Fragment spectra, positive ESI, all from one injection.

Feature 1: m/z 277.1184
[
mz=70.0655; rel=7; annotation=C4H8N+
mz=72.0811; rel=7; annotation=C4H10N+
mz=84.0446; rel=21; annotation=C4H6NO+
mz=84.0809; rel=4
mz=86.0602; rel=3
mz=86.0966; rel=8; annotation=C5H12N+
mz=91.0544; rel=3
mz=107.0491; rel=2
mz=110.0711; rel=2
mz=114.1027; rel=13
mz=115.0868; rel=5; annotation=C5H11N2O+
mz=118.0681; rel=2
mz=118.0862; rel=6; annotation=C5H12NO2+
mz=120.0809; rel=100; annotation=C8H10N+
mz=121.0842; rel=7
mz=128.0709; rel=2
mz=132.0809; rel=6; annotation=C9H10N+
mz=146.0601; rel=7; annotation=C9H8NO+
mz=146.0811; rel=8; annotation=C6H12NO3+
mz=147.0441; rel=44; annotation=C9H7O2+
mz=148.0480; rel=4
mz=163.1230; rel=5; annotation=C10H15N2+
mz=184.0757; rel=17; annotation=C12H10NO+ loss of C2H7NO3
mz=185.0792; rel=2
mz=186.0914; rel=13; annotation=C12H12NO+ loss of C2H5NO3
mz=188.0707; rel=12; annotation=C11H10NO2+ loss of C3H7NO2
mz=197.0573; rel=7
mz=217.1333; rel=4
mz=218.1182; rel=6; annotation=C13H16NO2+ loss of CHNO2
mz=230.0816; rel=5; annotation=C13H12NO3+ loss of CH5NO
mz=231.1129; rel=43; annotation=C13H15N2O2+ loss of CH2O2
mz=232.1167; rel=9
mz=259.1077; rel=22; annotation=C14H15N2O3+ loss of H2O
mz=260.1112; rel=4
mz=260.1393; rel=10
mz=277.1176; rel=8; annotation=C14H17N2O4+ precursor
]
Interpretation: C14H17N2O4+; most likely C14H16N2O4 as [M+H]+. No structure assigned. Likely class: Carboxylic acids and derivatives. Confidence 0.90. Observed at 107 s.
Chance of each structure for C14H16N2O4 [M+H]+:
3-(5-benzyl-3,6-dioxopiperazin-2-yl)propanoic acid, O=C(O)CCC1NC(=O)C(Cc2ccccc2)NC1=O 0.19
other 0.81

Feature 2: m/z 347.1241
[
mz=70.0655; rel=7; annotation=C4H8N+
mz=72.0811; rel=6; annotation=C4H10N+
mz=85.0286; rel=36; annotation=C4H5O2+
mz=86.0966; rel=14; annotation=C5H12N+
mz=97.0285; rel=9; annotation=C5H5O2+
mz=105.0336; rel=7; annotation=C7H5O+
mz=107.0492; rel=8; annotation=C7H7O+
mz=121.0648; rel=32; annotation=C8H9O+
mz=127.0390; rel=11; annotation=C6H7O3+
mz=145.0496; rel=15; annotation=C6H9O4+
mz=149.0599; rel=6; annotation=C9H9O2+
mz=153.0545; rel=6; annotation=C8H9O3+
mz=185.0811; rel=15; annotation=C9H13O4+
mz=187.1080; rel=6
mz=195.0918; rel=9; annotation=C13H11N2+
mz=206.0839; rel=5
mz=211.0867; rel=34; annotation=C13H11N2O+
mz=212.0903; rel=6
mz=219.0917; rel=4; annotation=C15H11N2+
mz=222.0789; rel=6
mz=223.0864; rel=4; annotation=C14H11N2O+
mz=239.0816; rel=31; annotation=C14H11N2O2+
mz=240.0851; rel=5
mz=247.0866; rel=8; annotation=C16H11N2O+
mz=265.0969; rel=8; annotation=C16H13N2O2+ loss of CH6O4
mz=275.0809; rel=9; annotation=C17H11N2O2+ loss of H8O4
mz=283.1074; rel=14; annotation=C16H15N2O3+ loss of CH2O2 + H2O
mz=293.0917; rel=34; annotation=C17H13N2O3+ loss of 3 H2O
mz=294.0948; rel=7
mz=301.1177; rel=36; annotation=C16H17N2O4+ loss of CH2O2
mz=302.1214; rel=8
mz=311.1021; rel=55; annotation=C17H15N2O4+ loss of 2 H2O
mz=312.1055; rel=12
mz=329.1131; rel=91; annotation=C17H17N2O5+ loss of H2O
mz=330.1161; rel=21
mz=347.1241; rel=100; annotation=C17H19N2O6+ precursor
]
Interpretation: C17H19N2O6+; most likely C17H18N2O6 as [M+H]+. No structure assigned. Confidence 0.92. Observed at 107 s.
Chance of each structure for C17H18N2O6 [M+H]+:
O=C(O)c1cc2c([nH]c3ccccc32)c(C(O)CC(O)C(O)CO)n1 (in silico) 0.13
O=C(O)C(O)CC(O)C(O)C(O)c1nccc2c1[nH]c1ccccc12 (in silico) 0.04
other 0.83

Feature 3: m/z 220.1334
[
mz=55.0547; rel=2; annotation=C4H7+
mz=69.0703; rel=3; annotation=C5H9+
mz=72.0811; rel=10; annotation=C4H10N+
mz=81.0700; rel=4; annotation=C6H9+
mz=83.0856; rel=3; annotation=C6H11+
mz=86.0965; rel=3; annotation=C5H12N+
mz=91.0542; rel=3; annotation=C7H7+
mz=93.0574; rel=7; annotation=C6H7N+•
mz=93.0698; rel=3; annotation=C7H9+
mz=94.0652; rel=2; annotation=C6H8N+
mz=104.0343; rel=4
mz=105.0697; rel=3; annotation=C8H9+
mz=106.0653; rel=5; annotation=C7H8N+
mz=107.0855; rel=3; annotation=C8H11+
mz=110.0713; rel=7
mz=118.0652; rel=4; annotation=C8H8N+
mz=120.0810; rel=7; annotation=C8H10N+
mz=121.0650; rel=5; annotation=C8H9O+ loss of C5H9NO
mz=130.0652; rel=4; annotation=C9H8N+ loss of C4H10O2
mz=134.0599; rel=3; annotation=C8H8NO+ loss of C5H10O
mz=146.0596; rel=6; annotation=C9H8NO+ loss of C4H10O
mz=149.1326; rel=3; annotation=C11H17+ loss of C2HNO2
mz=159.0918; rel=3
mz=160.0754; rel=3; annotation=C10H10NO+ loss of C3H8O
mz=161.0593; rel=3; annotation=C10H9O2+ loss of C3H9N
mz=173.0999; rel=7
mz=174.0910; rel=2; annotation=C11H12NO+ loss of C2H6O
mz=174.1276; rel=4; annotation=C12H16N+ loss of CH2O2
mz=175.0869; rel=3
mz=175.1232; rel=3
mz=184.1123; rel=11; annotation=C13H14N+ loss of 2 H2O
mz=202.0874; rel=5
mz=202.1227; rel=52; annotation=C13H16NO+ loss of H2O
mz=203.1272; rel=8
mz=204.1378; rel=4
mz=220.1332; rel=100; annotation=C13H18NO2+ precursor
]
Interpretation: C13H18NO2+; most likely C13H17NO2 as [M+H]+. No structure assigned. Confidence 0.82. Observed at 108 s.

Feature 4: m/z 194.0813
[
mz=76.0396; rel=31; annotation=C2H6NO2+
mz=80.0497; rel=15; annotation=C5H6N+
mz=87.0442; rel=83; annotation=C4H7O2+
mz=88.0475; rel=4
mz=91.0543; rel=41; annotation=C7H7+
mz=92.0576; rel=3
mz=98.0600; rel=4; annotation=C5H8NO+ loss of C5H4O2
mz=108.0444; rel=62; annotation=C6H6NO+ loss of C4H6O2
mz=109.0477; rel=4
mz=120.0808; rel=6; annotation=C8H10N+ loss of C2H2O3
mz=133.1012; rel=5
mz=135.0440; rel=5; annotation=C8H7O2+ loss of C2H5NO
mz=136.0757; rel=50; annotation=C8H10NO+ loss of C2H2O2
mz=137.0792; rel=5
mz=145.0284; rel=4; annotation=C9H5O2+ loss of CH7NO
mz=148.0757; rel=11; annotation=C9H10NO+ loss of CH2O2
mz=164.0707; rel=10; annotation=C9H10NO2+ loss of CH2O
mz=166.0864; rel=100; annotation=C9H12NO2+ loss of CO
mz=167.0899; rel=12
mz=177.0545; rel=7; annotation=C10H9O3+ loss of NH3
mz=194.0811; rel=7; annotation=C10H12NO3+ precursor
]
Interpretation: C10H12NO3+; most likely C10H11NO3 as [M+H]+. No structure assigned. Confidence 0.83. Observed at 109 s.
Chance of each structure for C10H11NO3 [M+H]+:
Phenylacetylglycine, O=C(O)CNC(=O)Cc1ccccc1 0.28
other 0.72

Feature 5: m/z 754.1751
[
mz=70.0655; rel=12; annotation=C4H8N+
mz=72.0810; rel=2
mz=84.0446; rel=3
mz=84.0809; rel=3
mz=85.0284; rel=2
mz=86.0601; rel=3
mz=86.0965; rel=3
mz=110.0714; rel=5; annotation=C5H8N3+
mz=127.0391; rel=5; annotation=C6H7O3+
mz=129.0658; rel=5; annotation=C5H9N2O2+
mz=129.1022; rel=3
mz=136.0756; rel=2
mz=153.0661; rel=2
mz=155.0816; rel=3
mz=181.0611; rel=3
mz=188.0714; rel=2
mz=199.0712; rel=7; annotation=C8H11N2O4+
mz=287.0554; rel=8; annotation=C15H11O6+
mz=315.0310; rel=5
mz=317.0114; rel=100
mz=318.0145; rel=16
mz=319.0281; rel=7
mz=342.0442; rel=5
mz=343.0266; rel=19
mz=344.0307; rel=3
mz=360.0548; rel=5
mz=446.0539; rel=4; annotation=C9H21NO17P+
mz=463.0807; rel=14; annotation=C9H24N2O17P+
mz=464.0843; rel=3
mz=479.0646; rel=2
mz=517.0905; rel=3
mz=522.1111; rel=2
mz=625.1340; rel=2
]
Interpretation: The ion is best explained as C20H41N3O25P+. Observed at 110 s.

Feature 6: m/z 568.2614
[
mz=70.0655; rel=5
mz=72.0811; rel=2
mz=85.0286; rel=13; annotation=C4H5O2+
mz=85.0649; rel=9; annotation=C5H9O+
mz=86.0966; rel=3
mz=97.0285; rel=6; annotation=C5H5O2+
mz=103.0390; rel=5; annotation=C4H7O3+
mz=109.0284; rel=4
mz=127.0390; rel=100; annotation=C6H7O3+
mz=128.0424; rel=30
mz=129.0434; rel=18
mz=129.1021; rel=2
mz=131.0857; rel=3
mz=145.0497; rel=8; annotation=C6H9O4+
mz=149.0963; rel=2
mz=167.1066; rel=3
mz=191.1066; rel=7; annotation=C12H15O2+
mz=209.1174; rel=10; annotation=C12H17O3+
mz=227.1279; rel=19; annotation=C12H19O4+
mz=228.1315; rel=2
mz=447.3466; rel=2
]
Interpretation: C24H42NO14+; most likely C24H38O14 as [M+NH4]+. No structure assigned. Confidence 0.99. Observed at 110 s.

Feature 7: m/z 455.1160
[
mz=70.0655; rel=2
mz=72.0811; rel=1
mz=84.0445; rel=1
mz=84.0809; rel=1
mz=85.0284; rel=1
mz=86.0966; rel=1
mz=110.0712; rel=1
mz=116.0704; rel=1
mz=127.0392; rel=1; annotation=C6H7O3+
mz=129.1025; rel=1
mz=149.0210; rel=10; annotation=C6H6NaO3+
mz=150.0244; rel=1
mz=167.0318; rel=1
mz=185.0421; rel=5; annotation=C6H10NaO5+
mz=227.0533; rel=1; annotation=C8H12NaO6+
mz=267.0835; rel=4; annotation=C11H16NaO6+
mz=269.0628; rel=2; annotation=C10H14NaO7+
mz=311.0732; rel=5; annotation=C12H16NaO8+
mz=312.0762; rel=1
mz=329.0840; rel=18; annotation=C12H18NaO9+
mz=330.0870; rel=3
mz=353.0843; rel=2; annotation=C14H18NaO9+
mz=393.1158; rel=6; annotation=C17H22NaO9+ loss of CH2O3
mz=394.1184; rel=1
mz=395.0948; rel=7; annotation=C16H20NaO10+ loss of C2H4O2
mz=396.0983; rel=1
mz=437.1065; rel=1
mz=455.1161; rel=100; annotation=C18H24NaO12+ precursor
]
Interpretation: [M+Na]+ of Licoagroside B (C18H24O12); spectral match. Cc1occc(=O)c1OC1OC(COC(=O)CC(C)(O)CC(=O)O)C(O)C(O)C1O Isomers are not excluded. Observed at 111 s.

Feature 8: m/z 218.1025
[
mz=69.0703; rel=24; annotation=C5H9+
mz=86.0965; rel=15; annotation=C5H12N+
mz=104.0342; rel=52; annotation=C3H6NO3+
mz=112.0757; rel=6; annotation=C6H10NO+
mz=116.0342; rel=11; annotation=C4H6NO3+
mz=130.0863; rel=3
mz=154.0863; rel=13; annotation=C8H12NO2+ loss of CH2O2 + H2O
mz=172.0969; rel=100; annotation=C8H14NO3+ loss of CH2O2
mz=173.1004; rel=10
]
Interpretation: C9H16NO5+; most likely C9H15NO5 as [M+H]+. No structure assigned. Confidence 1.00. Observed at 111 s.
Chance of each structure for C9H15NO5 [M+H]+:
2-[(2-carboxyacetyl)amino]-3-methylpentanoic acid, CCC(C)C(NC(=O)CC(=O)O)C(=O)O (in silico) 0.19
other 0.81

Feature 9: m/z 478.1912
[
mz=61.0288; rel=4
mz=69.0339; rel=6; annotation=C4H5O+
mz=70.0655; rel=12
mz=72.0811; rel=9
mz=73.0286; rel=3
mz=81.0336; rel=3
mz=84.0445; rel=4
mz=84.0810; rel=4
mz=85.0285; rel=74; annotation=C4H5O2+
mz=86.0319; rel=3
mz=86.0966; rel=8
mz=91.0391; rel=5; annotation=C3H7O3+
mz=95.0126; rel=3
mz=97.0284; rel=24; annotation=C5H5O2+
mz=99.0440; rel=4; annotation=C5H7O2+
mz=103.0391; rel=6; annotation=C4H7O3+
mz=105.0703; rel=3
mz=109.0285; rel=7; annotation=C6H5O2+
mz=110.0714; rel=4
mz=113.0235; rel=2
mz=116.0707; rel=5
mz=120.0807; rel=3
mz=127.0390; rel=100; annotation=C6H7O3+
mz=128.0423; rel=6
mz=129.1023; rel=4
mz=141.0182; rel=60; annotation=C6H5O4+
mz=142.0217; rel=3
mz=145.0496; rel=66; annotation=C6H9O4+
mz=146.0526; rel=4
mz=159.0289; rel=12; annotation=C6H7O5+
mz=159.0914; rel=2
mz=163.0603; rel=17; annotation=C6H11O5+
mz=177.0391; rel=2
mz=321.0814; rel=3
mz=447.3459; rel=3
]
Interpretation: C20H32NO12+; most likely C20H28O12 as [M+NH4]+. No structure assigned. Confidence 0.97. Observed at 112 s.

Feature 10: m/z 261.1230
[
mz=57.0705; rel=2
mz=68.0499; rel=30; annotation=C4H6N+
mz=70.0655; rel=11; annotation=C4H8N+
mz=71.0859; rel=4; annotation=C5H11+
mz=72.0811; rel=3
mz=84.0810; rel=4
mz=85.0286; rel=6; annotation=C4H5O2+
mz=86.0602; rel=51; annotation=C4H8NO+
mz=86.0965; rel=28; annotation=C5H12N+
mz=87.0632; rel=3
mz=91.0545; rel=2
mz=113.0710; rel=7; annotation=C5H9N2O+
mz=114.0552; rel=2
mz=114.0661; rel=2
mz=120.0808; rel=100; annotation=C8H10N+
mz=121.0842; rel=10
mz=123.0804; rel=3
mz=129.1021; rel=2
mz=130.0503; rel=3
mz=130.0651; rel=5; annotation=C9H8N+
mz=132.1019; rel=10
mz=146.0448; rel=2
mz=150.0544; rel=2
mz=158.0968; rel=2
mz=158.1176; rel=7
mz=160.1121; rel=4
mz=164.1072; rel=3
mz=170.0702; rel=3
mz=170.0966; rel=6; annotation=C12H12N+ loss of C2H5NO3
mz=187.1231; rel=19; annotation=C12H15N2+ loss of C2H2O3
mz=215.1182; rel=26; annotation=C13H15N2O+ loss of CH2O2
mz=216.1218; rel=7
mz=233.1286; rel=10; annotation=C13H17N2O2+ loss of CO
mz=234.1238; rel=32
mz=243.1113; rel=3
mz=261.1230; rel=66; annotation=C14H17N2O3+ precursor
]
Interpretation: C14H17N2O3+; most likely C14H16N2O3 as [M+H]+. No structure assigned. Confidence 0.92. Observed at 112 s.
Chance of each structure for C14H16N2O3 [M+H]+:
cyclo(Phe-4-Hyp), O=C1C(Cc2ccccc2)N=C(O)C2CC(O)CN12 0.25
cyclo(-L-Phe-D-6-Hyp), O=C1C(Cc2ccccc2)N=C(O)C2(O)CCCN12 0.21
3S-hydroxylcyclo(S-Pro-S-Phe), O=C1NC(Cc2ccccc2)C(=O)N2C(O)CCC12 0.15
other 0.39

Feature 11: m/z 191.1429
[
mz=55.0548; rel=6; annotation=C4H7+
mz=69.0339; rel=19; annotation=C4H5O+
mz=69.0703; rel=11; annotation=C5H9+
mz=81.0701; rel=5; annotation=C6H9+
mz=86.0966; rel=5
mz=91.0542; rel=12; annotation=C7H7+
mz=93.0699; rel=7; annotation=C7H9+ loss of C6H10O
mz=95.0856; rel=8; annotation=C7H11+ loss of C6H8O
mz=105.0700; rel=55; annotation=C8H9+ loss of C5H10O
mz=106.0732; rel=5
mz=107.0856; rel=25; annotation=C8H11+ loss of C5H8O
mz=109.0648; rel=4; annotation=C7H9O+ loss of C6H10
mz=110.0715; rel=5
mz=117.0702; rel=5; annotation=C9H9+ loss of C4H10O
mz=119.0856; rel=100; annotation=C9H11+ loss of C4H8O
mz=120.0808; rel=6
mz=120.0891; rel=10
mz=121.0650; rel=7; annotation=C8H9O+ loss of C5H10
mz=121.1012; rel=15; annotation=C9H13+ loss of C4H6O
mz=131.0856; rel=43; annotation=C10H11+ loss of C3H8O
mz=132.0882; rel=5
mz=133.1013; rel=13; annotation=C10H13+ loss of C3H6O
mz=135.0806; rel=15; annotation=C9H11O+ loss of C4H8
mz=139.9821; rel=5
mz=143.0857; rel=4; annotation=C11H11+ loss of C2H8O
mz=145.1013; rel=25; annotation=C11H13+ loss of C2H6O
mz=146.0601; rel=9
mz=147.1170; rel=60; annotation=C11H15+ loss of C2H4O
mz=148.1202; rel=8
mz=149.0963; rel=15; annotation=C10H13O+ loss of C3H6
mz=149.1326; rel=7; annotation=C11H17+ loss of C2H2O
mz=158.1092; rel=7
mz=167.9773; rel=8
mz=173.0712; rel=35
mz=173.1327; rel=31; annotation=C13H17+ loss of H2O
mz=191.1435; rel=56; annotation=C13H19O+ precursor
]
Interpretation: Ion formula C13H19O+; adduct and structure open. Confidence 1.00. Observed at 113 s.

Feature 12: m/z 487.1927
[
mz=70.0655; rel=6; annotation=C4H8N+
mz=72.0811; rel=3
mz=73.0287; rel=3
mz=81.0337; rel=2
mz=84.0809; rel=2
mz=85.0285; rel=2
mz=86.0966; rel=7; annotation=C5H12N+
mz=109.0285; rel=3
mz=129.1023; rel=3
mz=130.0652; rel=100; annotation=C9H8N+
mz=131.0686; rel=9
mz=144.0809; rel=5; annotation=C10H10N+
mz=172.0758; rel=31; annotation=C11H10NO+
mz=173.0794; rel=4
mz=176.0707; rel=29; annotation=C10H10NO2+
mz=177.0741; rel=3
mz=218.0814; rel=3
mz=226.0863; rel=4
mz=244.0965; rel=2
mz=320.1126; rel=2
mz=338.1232; rel=14; annotation=C16H20NO7+
mz=339.1267; rel=2
mz=380.1342; rel=8; annotation=C18H22NO8+
]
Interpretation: C21H31N2O11+; most likely C21H27NO11 as [M+NH4]+. No structure assigned. Confidence 1.00. Observed at 114 s.

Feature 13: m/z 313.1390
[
mz=70.0654; rel=4
mz=72.0811; rel=5; annotation=C4H10N+
mz=84.0809; rel=3
mz=86.0966; rel=10; annotation=C5H12N+
mz=132.1021; rel=4
mz=151.0391; rel=7; annotation=C8H7O3+
mz=155.0811; rel=2
mz=164.1072; rel=24; annotation=C10H14NO+
mz=165.1108; rel=2
mz=180.1020; rel=6; annotation=C10H14NO2+
mz=189.1022; rel=5; annotation=C11H13N2O+
mz=204.1026; rel=3
mz=206.1173; rel=3
mz=208.0970; rel=51; annotation=C11H14NO3+
mz=209.1000; rel=7
mz=210.1126; rel=34; annotation=C11H16NO3+
mz=211.1166; rel=5
mz=220.0968; rel=3
mz=222.1131; rel=2
mz=223.1072; rel=3
mz=224.0914; rel=2
mz=232.0973; rel=3
mz=234.1126; rel=3
mz=235.1078; rel=23; annotation=C12H15N2O3+ loss of C2H6O3
mz=236.0919; rel=100; annotation=C12H14NO4+ loss of C2H7NO2
mz=237.0952; rel=14
mz=250.1074; rel=31; annotation=C13H16NO4+ loss of CH5NO2
mz=251.1110; rel=5
mz=253.1184; rel=45; annotation=C12H17N2O4+ loss of C2H4O2
mz=254.1215; rel=7
mz=260.0916; rel=40; annotation=C14H14NO4+ loss of 2 H2O + NH3
mz=261.0949; rel=7
mz=277.1178; rel=7; annotation=C14H17N2O4+ loss of 2 H2O
mz=278.1019; rel=85; annotation=C14H16NO5+ loss of H2O + NH3
mz=279.1052; rel=16
mz=296.1091; rel=3
]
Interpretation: Ion formula C14H21N2O6+; adduct and structure open. Likely class: Carboxylic acids and derivatives. Confidence 0.99. Observed at 114 s.

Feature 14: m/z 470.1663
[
mz=70.0655; rel=17; annotation=C4H8N+
mz=71.0496; rel=7; annotation=C4H7O+
mz=72.0812; rel=10; annotation=C4H10N+
mz=73.0287; rel=5; annotation=C3H5O2+
mz=81.0338; rel=4; annotation=C5H5O+
mz=84.0445; rel=6; annotation=C4H6NO+
mz=84.0810; rel=7; annotation=C5H10N+
mz=85.0286; rel=9; annotation=C4H5O2+
mz=86.0966; rel=17; annotation=C5H12N+
mz=97.0286; rel=4; annotation=C5H5O2+
mz=103.0389; rel=5; annotation=C4H7O3+
mz=109.0284; rel=5; annotation=C6H5O2+
mz=109.1013; rel=7; annotation=C8H13+
mz=110.0714; rel=6
mz=121.0285; rel=5; annotation=C7H5O2+
mz=127.0391; rel=9; annotation=C6H7O3+
mz=127.1118; rel=8; annotation=C8H15O+
mz=129.1023; rel=7
mz=130.0652; rel=96; annotation=C9H8N+
mz=131.0687; rel=10
mz=136.0758; rel=4
mz=144.0808; rel=22; annotation=C10H10N+
mz=145.0497; rel=5; annotation=C6H9O4+
mz=145.1223; rel=15; annotation=C8H17O2+
mz=147.0443; rel=5; annotation=C9H7O2+
mz=163.1331; rel=7; annotation=C8H19O3+
mz=172.0758; rel=100; annotation=C11H10NO+
mz=173.0792; rel=11
mz=176.0706; rel=25; annotation=C10H10NO2+
mz=200.0707; rel=4; annotation=C12H10NO2+
mz=218.0813; rel=11; annotation=C12H12NO3+
mz=226.0867; rel=7; annotation=C14H12NO2+
mz=244.0965; rel=7; annotation=C14H14NO3+
mz=338.1234; rel=6; annotation=C16H20NO7+
mz=380.1345; rel=12; annotation=C18H22NO8+ loss of C3H6O3
mz=434.1456; rel=4
]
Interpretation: C21H28NO11+; most likely C21H27NO11 as [M+H]+. No structure assigned. Confidence 0.98. Observed at 115 s.

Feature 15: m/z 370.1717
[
mz=57.0704; rel=38; annotation=C4H9+
mz=70.0655; rel=2
mz=85.0286; rel=4; annotation=C4H5O2+
mz=85.0649; rel=32; annotation=C5H9O+
mz=86.0966; rel=2
mz=103.0754; rel=4
mz=113.0234; rel=2
mz=141.0183; rel=13; annotation=C6H5O4+
mz=159.0292; rel=2
mz=159.1018; rel=100; annotation=C8H15O3+
mz=160.1051; rel=9
mz=177.1123; rel=45; annotation=C8H17O4+
mz=178.1156; rel=4
mz=191.1431; rel=4
mz=209.1537; rel=4
]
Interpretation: C14H28NO10+; most likely C14H24O10 as [M+NH4]+. No structure assigned. Confidence 0.99. Observed at 115 s.

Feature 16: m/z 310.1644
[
mz=86.0966; rel=2
mz=105.0336; rel=14
mz=120.0808; rel=3
mz=147.0443; rel=4; annotation=C9H7O2+ coumaroyl acylium
mz=175.0392; rel=5
mz=177.0546; rel=4
mz=178.0584; rel=4
mz=179.0597; rel=5
mz=207.0653; rel=6; annotation=C11H11O4+ (*C(=O)C=Cc1cc(OC)c(O)c(OC)c1)
mz=251.0914; rel=100; annotation=C13H15O5+ (*CCOC(=O)C=Cc1cc(OC)c(O)c(OC)c1)
mz=252.0947; rel=15
mz=310.1632; rel=5; annotation=C16H24NO5+ precursor
]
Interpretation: Level 2: Sinapine | C16H24NO5 | [M]+ | COc1cc(C=CC(=O)OCC[N+](C)(C)C)cc(OC)c1O. Observed at 116 s.

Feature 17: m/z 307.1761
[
mz=72.0811; rel=2; annotation=C4H10N+
mz=114.1026; rel=20; annotation=C5H12N3+
mz=115.0867; rel=7
mz=131.1291; rel=5; annotation=C5H15N4+
mz=145.0284; rel=10; annotation=C9H5O2+
mz=177.0547; rel=100; annotation=C10H9O3+
mz=178.0581; rel=11
mz=247.1440; rel=5
mz=248.1270; rel=6
mz=290.1494; rel=11
mz=291.1532; rel=2
mz=307.1761; rel=68; annotation=C15H23N4O3+ precursor
]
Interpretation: Tentative: Feruloyl agmatine (C15H22N4O3, [M+H]+), COc1cc(C=CC(=O)NCCCCN=C(N)N)ccc1O, or a close isomer. Observed at 117 s.

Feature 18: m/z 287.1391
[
mz=70.0646; rel=2
mz=86.0955; rel=7; annotation=C5H12N+
mz=98.0601; rel=2
mz=136.0617; rel=3
mz=182.0834; rel=2
mz=208.0994; rel=4
mz=209.1072; rel=10; annotation=C14H13N2+ loss of C2H6O3
mz=233.1070; rel=3
mz=251.1179; rel=11; annotation=C16H15N2O+ loss of 2 H2O
mz=252.1210; rel=2
mz=252.1593; rel=3
mz=269.1283; rel=100; annotation=C16H17N2O2+ loss of H2O
mz=270.1316; rel=20
mz=287.1389; rel=48; annotation=C16H19N2O3+ precursor
]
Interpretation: C16H19N2O3+; most likely C16H18N2O3 as [M+H]+. No structure assigned. Confidence 0.95. Observed at 118 s.
Chance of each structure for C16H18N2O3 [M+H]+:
OCC(O)C(O)CCc1nccc2c1[nH]c1ccccc12 (in silico) 0.11
other 0.89

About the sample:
Organism or sample type: Mus musculus
Instrument: Q Exactive
Study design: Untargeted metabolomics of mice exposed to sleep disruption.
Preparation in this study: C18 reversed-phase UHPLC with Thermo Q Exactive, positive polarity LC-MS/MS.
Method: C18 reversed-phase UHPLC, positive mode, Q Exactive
Treatment: sleep disruption (group not specified)
Strain: C57BL/6N
Title: ONR MouseStudy
Keywords: Sleep disruption
Accession: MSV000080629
